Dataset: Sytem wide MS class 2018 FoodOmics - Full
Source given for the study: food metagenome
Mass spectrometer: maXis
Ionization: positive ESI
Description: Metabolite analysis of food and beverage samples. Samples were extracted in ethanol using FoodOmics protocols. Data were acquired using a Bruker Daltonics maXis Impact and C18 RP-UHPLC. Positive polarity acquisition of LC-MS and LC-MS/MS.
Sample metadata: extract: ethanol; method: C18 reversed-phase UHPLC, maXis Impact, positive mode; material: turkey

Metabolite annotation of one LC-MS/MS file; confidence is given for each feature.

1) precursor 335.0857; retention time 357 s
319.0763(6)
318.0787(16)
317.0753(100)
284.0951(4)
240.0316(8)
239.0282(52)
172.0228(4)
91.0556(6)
C19H15N2O2S+; most likely C19H14N2O2S as [M+H]+. No structure assigned. Estimated probability 0.95.
Assigned peaks: 239.0282: C13H7N2OS+ (C6H8O lost) | 317.0753: C19H13N2OS+ (H2O lost)

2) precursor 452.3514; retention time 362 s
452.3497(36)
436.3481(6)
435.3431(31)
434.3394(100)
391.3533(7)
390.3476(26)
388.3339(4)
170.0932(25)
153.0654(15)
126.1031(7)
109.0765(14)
C25H46N3O4+; most likely C25H45N3O4 as [M+H]+. No structure assigned. Class: Carboxylic acids and derivatives. Estimated probability 0.99.
Assigned peaks: 109.0765: C6H9N2+ | 126.1031: C6H12N3+ | 153.0654: C7H9N2O2+ | 390.3476: C24H44N3O+ (CH2O3 lost) | 434.3394: C25H44N3O3+ (H2O lost) | 452.3497: C25H46N3O4+ (precursor)
Ranked candidates for C25H45N3O4 [M+H]+: CCCCCCC(O)CCCCCCCCCCC(=O)NC(Cc1cncn1C)C(=O)O (in silico) 0.15 | CCCCCCCCCCCCCCCC(O)CC(=O)NC(Cc1cncn1C)C(=O)O (in silico) 0.09 | other 0.76

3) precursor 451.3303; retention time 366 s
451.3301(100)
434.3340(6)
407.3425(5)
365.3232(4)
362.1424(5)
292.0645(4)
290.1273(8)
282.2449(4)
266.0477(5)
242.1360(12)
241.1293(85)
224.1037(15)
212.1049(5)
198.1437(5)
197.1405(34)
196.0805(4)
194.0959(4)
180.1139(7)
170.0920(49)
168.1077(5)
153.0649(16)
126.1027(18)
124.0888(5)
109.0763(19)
C24H43N4O4+; most likely C24H42N4O4 as [M+H]+. No structure assigned. Class: Carboxylic acids and derivatives. Estimated probability 0.96.
Assigned peaks: 109.0763: C6H9N2+ | 126.1027: C6H12N3+ | 153.0649: C7H9N2O2+ | 170.0920: C7H12N3O2+ | 180.1139: C9H14N3O+ | 194.0959: C14H12N+ | 224.1037: C10H14N3O3+ | 241.1293: C10H17N4O3+ | 242.1360: C10H18N4O3+• | 451.3301: C24H43N4O4+ (precursor)
Ranked candidates for C24H42N4O4 [M+H]+: CCCCCCCCCCCCCC(=O)NCCC(=O)NC(Cc1cncn1C)C(=O)O (in silico) 0.22 | other 0.78

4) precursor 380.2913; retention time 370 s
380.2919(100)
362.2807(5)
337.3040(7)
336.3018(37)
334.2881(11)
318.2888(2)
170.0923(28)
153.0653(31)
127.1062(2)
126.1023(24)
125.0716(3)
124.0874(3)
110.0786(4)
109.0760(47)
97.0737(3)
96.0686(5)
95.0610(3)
C21H38N3O3+; most likely C21H37N3O3 as [M+H]+. No structure assigned. Class: Carboxylic acids and derivatives. Estimated probability 0.99.
Assigned peaks: 95.0610: C5H7N2+ | 109.0760: C6H9N2+ | 124.0874: C6H10N3+ | 125.0716: C6H9N2O+ | 126.1023: C6H12N3+ | 153.0653: C7H9N2O2+ | 170.0923: C7H12N3O2+ | 318.2888: C20H36N3+ (CH2O3 lost) | 336.3018: C20H38N3O+ (CO2 lost) | 362.2807: C21H36N3O2+ (H2O lost) | 380.2919: C21H38N3O3+ (precursor)
Ranked candidates for C21H37N3O3 [M+H]+: CCCCCCCCCCCCCC(=O)NC(Cc1cncn1C)C(=O)O (in silico) 0.22 | other 0.78

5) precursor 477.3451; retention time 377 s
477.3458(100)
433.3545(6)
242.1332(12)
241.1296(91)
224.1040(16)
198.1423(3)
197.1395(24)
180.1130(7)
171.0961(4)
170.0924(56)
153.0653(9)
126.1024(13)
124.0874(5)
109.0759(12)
C26H45N4O4+; most likely C26H44N4O4 as [M+H]+. No structure assigned. Estimated probability 0.94.
Assigned peaks: 109.0759: C6H9N2+ | 124.0874: C6H10N3+ | 126.1024: C6H12N3+ | 153.0653: C7H9N2O2+ | 170.0924: C7H12N3O2+ | 180.1130: C9H14N3O+ | 197.1395: C9H17N4O+ | 241.1296: C10H17N4O3+ | 433.3545: C25H45N4O2+ (CO2 lost) | 477.3458: C26H45N4O4+ (precursor)
Ranked candidates for C26H44N4O4 [M+H]+: CCCCCCC=CCCCCCCCC(=O)NCCC(=O)NC(Cc1cncn1C)C(=O)O (in silico) 0.22 | other 0.78

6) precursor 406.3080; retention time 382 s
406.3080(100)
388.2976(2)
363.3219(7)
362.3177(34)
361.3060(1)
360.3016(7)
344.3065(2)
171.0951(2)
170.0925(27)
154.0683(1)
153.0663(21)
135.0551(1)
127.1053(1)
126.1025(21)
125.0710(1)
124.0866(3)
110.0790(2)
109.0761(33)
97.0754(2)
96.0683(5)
C23H40N3O3+; most likely C23H39N3O3 as [M+H]+. No structure assigned. Class: Carboxylic acids and derivatives. Estimated probability 0.97.
Assigned peaks: 97.0754: C5H9N2+ | 109.0761: C6H9N2+ | 124.0866: C6H10N3+ | 125.0710: C6H9N2O+ | 126.1025: C6H12N3+ | 153.0663: C7H9N2O2+ | 170.0925: C7H12N3O2+ | 344.3065: C22H38N3+ (CH2O3 lost) | 360.3016: C22H38N3O+ (CH2O2 lost) | 362.3177: C22H40N3O+ (CO2 lost) | 388.2976: C23H38N3O2+ (H2O lost) | 406.3080: C23H40N3O3+ (precursor)

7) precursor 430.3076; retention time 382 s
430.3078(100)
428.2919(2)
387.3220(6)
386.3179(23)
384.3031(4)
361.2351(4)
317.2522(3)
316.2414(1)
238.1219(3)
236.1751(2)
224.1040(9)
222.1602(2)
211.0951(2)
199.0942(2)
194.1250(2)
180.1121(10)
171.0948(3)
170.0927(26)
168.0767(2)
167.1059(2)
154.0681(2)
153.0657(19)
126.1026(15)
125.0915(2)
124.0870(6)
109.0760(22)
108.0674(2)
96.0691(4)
C25H40N3O3+; most likely C25H39N3O3 as [M+H]+. No structure assigned. Class: Carboxylic acids and derivatives. Estimated probability 0.94.
Assigned peaks: 109.0760: C6H9N2+ | 124.0870: C6H10N3+ | 126.1026: C6H12N3+ | 153.0657: C7H9N2O2+ | 167.1059: C10H15O2+ | 168.0767: C7H10N3O2+ | 170.0927: C7H12N3O2+ | 180.1121: C9H14N3O+ | 222.1602: C12H20N3O+ | 224.1040: C10H14N3O3+ | 236.1751: C13H22N3O+ | 361.2351: C20H31N3O3+• | 386.3179: C24H40N3O+ (CO2 lost) | 430.3078: C25H40N3O3+ (precursor)

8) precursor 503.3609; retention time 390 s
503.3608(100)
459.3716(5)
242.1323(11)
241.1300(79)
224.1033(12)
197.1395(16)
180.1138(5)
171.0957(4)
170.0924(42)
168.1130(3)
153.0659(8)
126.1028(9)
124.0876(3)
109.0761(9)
C28H47N4O4+; most likely C28H46N4O4 as [M+H]+. No structure assigned. Estimated probability 0.94.
Assigned peaks: 109.0761: C6H9N2+ | 124.0876: C6H10N3+ | 126.1028: C6H12N3+ | 153.0659: C7H9N2O2+ | 170.0924: C7H12N3O2+ | 180.1138: C9H14N3O+ | 197.1395: C9H17N4O+ | 224.1033: C10H14N3O3+ | 241.1300: C10H17N4O3+ | 459.3716: C27H47N4O2+ (CO2 lost) | 503.3608: C28H47N4O4+ (precursor)
Ranked candidates for C28H46N4O4 [M+H]+: CCCCCC=CCC=CCCCCCCCC(=O)NCCC(=O)NC(Cc1cncn1C)C(=O)O (in silico) 0.22 | other 0.78

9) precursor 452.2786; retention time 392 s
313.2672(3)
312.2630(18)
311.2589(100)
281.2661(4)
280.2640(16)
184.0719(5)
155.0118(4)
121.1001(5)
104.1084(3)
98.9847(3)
[M+H]+ of LPE 16:1, C21H42NO7P (rule-based lipid annotation).
Assigned peaks: 121.1001: C9H13+ | 280.2640: C18H34NO+ | 311.2589: C19H35O3+

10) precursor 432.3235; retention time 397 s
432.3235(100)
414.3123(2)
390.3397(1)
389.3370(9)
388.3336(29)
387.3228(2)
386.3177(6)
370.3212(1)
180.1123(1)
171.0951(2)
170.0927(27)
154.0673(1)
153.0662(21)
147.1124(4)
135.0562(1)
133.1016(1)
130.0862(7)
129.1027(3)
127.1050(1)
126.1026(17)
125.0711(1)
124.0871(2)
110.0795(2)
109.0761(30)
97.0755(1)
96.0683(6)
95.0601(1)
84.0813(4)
C25H42N3O3+; most likely C25H41N3O3 as [M+H]+. No structure assigned. Class: Carboxylic acids and derivatives. Estimated probability 0.98.
Assigned peaks: 84.0813: C5H10N+ | 97.0755: C5H9N2+ | 109.0761: C6H9N2+ | 124.0871: C6H10N3+ | 125.0711: C6H9N2O+ | 126.1026: C6H12N3+ | 129.1027: C6H13N2O+ | 130.0862: C6H12NO2+ | 133.1016: C10H13+ | 147.1124: C6H15N2O2+ | 153.0662: C7H9N2O2+ | 170.0927: C7H12N3O2+ | 370.3212: C24H40N3+ (CH2O3 lost) | 386.3177: C24H40N3O+ (CH2O2 lost) | 388.3336: C24H42N3O+ (CO2 lost) | 414.3123: C25H40N3O2+ (H2O lost) | 432.3235: C25H42N3O3+ (precursor)

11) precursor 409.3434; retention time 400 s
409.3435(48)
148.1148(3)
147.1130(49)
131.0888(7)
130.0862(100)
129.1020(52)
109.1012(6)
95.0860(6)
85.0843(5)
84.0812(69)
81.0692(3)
FA 18:2 amide of lysine, C24H44N2O3, [M+H]+ (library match). Compound class: N-acyl amide.
Assigned peaks: 81.0692: C6H9+ | 84.0812: C5H10N+ | 95.0860: C7H11+ | 109.1012: C8H13+ | 129.1020: C6H13N2O+ | 130.0862: C6H12NO2+ | 147.1130: C6H15N2O2+ | 409.3435: C24H45N2O3+ (precursor)

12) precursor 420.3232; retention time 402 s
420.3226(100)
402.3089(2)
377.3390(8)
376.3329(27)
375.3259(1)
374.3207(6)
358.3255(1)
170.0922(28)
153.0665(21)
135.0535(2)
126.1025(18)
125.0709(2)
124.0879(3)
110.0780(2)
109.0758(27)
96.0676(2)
C24H42N3O3+; most likely C24H41N3O3 as [M+H]+. No structure assigned. Class: Carboxylic acids and derivatives. Estimated probability 0.93.
Assigned peaks: 109.0758: C6H9N2+ | 125.0709: C6H9N2O+ | 126.1025: C6H12N3+ | 153.0665: C7H9N2O2+ | 170.0922: C7H12N3O2+ | 376.3329: C23H42N3O+ (CO2 lost) | 402.3089: C24H40N3O2+ (H2O lost) | 420.3226: C24H42N3O3+ (precursor)

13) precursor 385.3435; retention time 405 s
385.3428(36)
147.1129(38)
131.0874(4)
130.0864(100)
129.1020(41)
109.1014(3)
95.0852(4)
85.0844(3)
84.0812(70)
Level 2: Lys-C16:0 | C22H44N2O3 | [M+H]+ | CCCCCCCCCCCCCCCC(=O)NC(CCCCN)C(=O)O Could also be CCCCCCCCCCCCCCCC(=O)NCCCCC(N)C(=O)O. Belongs to Organic acids and derivatives / Carboxylic acids and derivatives.
Assigned peaks: 84.0812: C5H10N+ | 95.0852: C7H11+ | 109.1014: C8H13+ | 129.1020: C6H13N2O+ | 130.0864: C6H12NO2+ | 147.1129: C6H15N2O2+ | 385.3428: C22H45N2O3+ (precursor)

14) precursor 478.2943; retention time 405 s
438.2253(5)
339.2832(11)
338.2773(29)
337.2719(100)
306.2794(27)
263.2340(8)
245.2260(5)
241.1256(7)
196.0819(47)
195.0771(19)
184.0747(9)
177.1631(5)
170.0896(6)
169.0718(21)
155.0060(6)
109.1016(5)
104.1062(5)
Ion formula C23H45NO7P+; adduct and structure open. Class: Glycerophospholipids. Estimated probability 0.98.
Assigned peaks: 104.1062: C5H14NO+ | 109.1016: C8H13+ | 177.1631: C13H21+ | 184.0747: C12H10NO+ | 195.0771: C7H16O4P+ | 245.2260: C18H29+ | 306.2794: C20H36NO+ | 337.2719: C21H37O3+

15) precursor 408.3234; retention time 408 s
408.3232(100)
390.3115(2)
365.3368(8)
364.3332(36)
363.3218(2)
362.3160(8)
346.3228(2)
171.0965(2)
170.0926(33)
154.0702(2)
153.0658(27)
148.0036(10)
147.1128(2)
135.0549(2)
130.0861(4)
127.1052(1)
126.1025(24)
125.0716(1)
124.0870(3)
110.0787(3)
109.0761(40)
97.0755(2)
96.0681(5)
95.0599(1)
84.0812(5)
C23H42N3O3+; most likely C23H41N3O3 as [M+H]+. No structure assigned. Class: Carboxylic acids and derivatives. Estimated probability 0.99.
Assigned peaks: 84.0812: C5H10N+ | 97.0755: C5H9N2+ | 109.0761: C6H9N2+ | 124.0870: C6H10N3+ | 126.1025: C6H12N3+ | 130.0861: C6H12NO2+ | 135.0549: C7H7N2O+ | 147.1128: C6H15N2O2+ | 153.0658: C7H9N2O2+ | 170.0926: C7H12N3O2+ | 346.3228: C22H40N3+ (CH2O3 lost) | 362.3160: C22H40N3O+ (CH2O2 lost) | 364.3332: C22H42N3O+ (CO2 lost) | 390.3115: C23H40N3O2+ (H2O lost) | 408.3232: C23H42N3O3+ (precursor)
Ranked candidates for C23H41N3O3 [M+H]+: CCCCCCCCCCCCCCCC(=O)NC(Cc1cncn1C)C(=O)O (in silico) 0.22 | other 0.78

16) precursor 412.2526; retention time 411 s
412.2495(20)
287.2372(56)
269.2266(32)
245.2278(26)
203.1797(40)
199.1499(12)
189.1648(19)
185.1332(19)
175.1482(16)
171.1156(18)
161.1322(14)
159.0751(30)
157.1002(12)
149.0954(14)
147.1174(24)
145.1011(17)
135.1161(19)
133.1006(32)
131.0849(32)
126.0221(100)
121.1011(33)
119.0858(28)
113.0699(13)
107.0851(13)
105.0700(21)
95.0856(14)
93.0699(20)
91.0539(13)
C22H37NO4S, seen as [M+H]+: FA 20:4 amide of taurine. (N-acyl amide).
Assigned peaks: 91.0539: C7H7+ | 93.0699: C7H9+ | 95.0856: C7H11+ | 105.0700: C8H9+ | 107.0851: C8H11+ | 119.0858: C9H11+ | 121.1011: C9H13+ | 126.0221: C2H8NO3S+ | 131.0849: C10H11+ | 133.1006: C10H13+ | 135.1161: C10H15+ | 145.1011: C11H13+ | 147.1174: C11H15+ | 149.0954: C10H13O+ | 157.1002: C12H13+ | 161.1322: C12H17+ | 171.1156: C13H15+ | 175.1482: C13H19+ | 185.1332: C14H17+ | 203.1797: C15H23+ | 269.2266: C20H29+ | 287.2372: C20H31O+ | 412.2495: C22H38NO4S+ (precursor)

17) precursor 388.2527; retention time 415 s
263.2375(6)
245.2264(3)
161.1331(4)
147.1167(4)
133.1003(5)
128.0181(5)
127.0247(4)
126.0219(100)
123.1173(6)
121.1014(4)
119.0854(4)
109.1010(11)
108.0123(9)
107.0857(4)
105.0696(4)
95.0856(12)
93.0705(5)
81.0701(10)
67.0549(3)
Lipid FA 18:2 amide of taurine (C20H37NO4S, [M+H]+), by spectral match. The chain is known only by its carbons and double bonds. Belongs to N-acyl amide.
Assigned peaks: 81.0701: C6H9+ | 93.0705: C7H9+ | 95.0856: C7H11+ | 105.0696: C8H9+ | 107.0857: C8H11+ | 109.1010: C8H13+ | 119.0854: C9H11+ | 121.1014: C9H13+ | 123.1173: C9H15+ | 126.0219: C2H8NO3S+ | 133.1003: C10H13+ | 147.1167: C11H15+ | 161.1331: C12H17+ | 245.2264: C18H29+ | 263.2375: C18H31O+

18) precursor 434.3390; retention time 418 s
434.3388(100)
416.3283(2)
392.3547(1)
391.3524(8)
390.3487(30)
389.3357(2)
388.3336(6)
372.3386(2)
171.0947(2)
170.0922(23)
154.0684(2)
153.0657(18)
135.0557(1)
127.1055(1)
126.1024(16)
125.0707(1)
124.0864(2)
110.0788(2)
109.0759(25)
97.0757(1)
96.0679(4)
C25H44N3O3+; most likely C25H43N3O3 as [M+H]+. No structure assigned. Class: Carboxylic acids and derivatives. Estimated probability 0.99.
Assigned peaks: 97.0757: C5H9N2+ | 109.0759: C6H9N2+ | 124.0864: C6H10N3+ | 125.0707: C6H9N2O+ | 126.1024: C6H12N3+ | 153.0657: C7H9N2O2+ | 170.0922: C7H12N3O2+ | 372.3386: C24H42N3+ (CH2O3 lost) | 388.3336: C24H42N3O+ (CH2O2 lost) | 390.3487: C24H44N3O+ (CO2 lost) | 416.3283: C25H42N3O2+ (H2O lost) | 434.3388: C25H44N3O3+ (precursor)

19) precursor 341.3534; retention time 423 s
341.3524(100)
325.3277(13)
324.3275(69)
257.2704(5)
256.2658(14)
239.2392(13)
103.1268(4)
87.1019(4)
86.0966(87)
C21H45N2O+; most likely C21H44N2O as [M+H]+. No structure assigned. Class: Fatty Acyls. Estimated probability 0.95.
Assigned peaks: 86.0966: C5H12N+ | 324.3275: C21H42NO+ (NH3 lost) | 341.3524: C21H45N2O+ (precursor)
Ranked candidates for C21H44N2O [M+H]+: N-(5-aminopentyl)hexadecanamide, CCCCCCCCCCCCCCCC(=O)NCCCCCN (in silico) 0.11 | other 0.89

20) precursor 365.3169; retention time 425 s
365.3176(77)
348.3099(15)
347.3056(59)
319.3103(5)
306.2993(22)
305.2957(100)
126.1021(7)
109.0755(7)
C22H41N2O2+; most likely C22H40N2O2 as [M+H]+. No structure assigned. Estimated probability 0.97.
Assigned peaks: 109.0755: C6H9N2+ | 305.2957: C20H37N2+ (C2H4O2 lost) | 319.3103: C21H39N2+ (CH2O2 lost) | 347.3056: C22H39N2O+ (H2O lost) | 365.3176: C22H41N2O2+ (precursor)

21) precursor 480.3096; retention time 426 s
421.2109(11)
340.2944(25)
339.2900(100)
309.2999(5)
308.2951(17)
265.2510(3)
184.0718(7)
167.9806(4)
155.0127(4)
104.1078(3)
Ion formula C23H47NO7P+; adduct and structure open. Class: Glycerophospholipids. Estimated probability 1.00.
Assigned peaks: 308.2951: C20H38NO+ | 339.2900: C21H39O3+

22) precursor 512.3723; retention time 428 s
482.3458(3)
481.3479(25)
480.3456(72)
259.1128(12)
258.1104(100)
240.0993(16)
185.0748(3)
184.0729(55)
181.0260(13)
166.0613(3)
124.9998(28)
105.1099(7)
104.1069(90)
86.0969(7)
C25H55NO7P+; most likely C25H54NO7P as [M+H]+. No structure assigned. Class: Glycerophospholipids. Estimated probability 0.99.
Assigned peaks: 86.0969: C5H12N+ | 104.1069: C5H14NO+ | 124.9998: C2H6O4P+ | 181.0260: C5H10O5P+ | 184.0729: C5H15NO4P+ | 240.0993: C8H19NO5P+ | 258.1104: C8H21NO6P+ | 480.3456: C24H51NO6P+ (CH4O lost)
Ranked candidates for C25H54NO7P [M+H]+: 1-O-(2-methoxyhexadecyl)-glycerol-3-phosphocholine, CCCCCCCCCCCCCCC(COCC(O)COP(=O)([O-])OCC[N+](C)(C)C)OC 0.23 | CCCCCCCCCCCCCCCC(OC)OCC(O)COP(=O)([O-])OCC[N+](C)(C)C (in silico) 0.13 | other 0.64
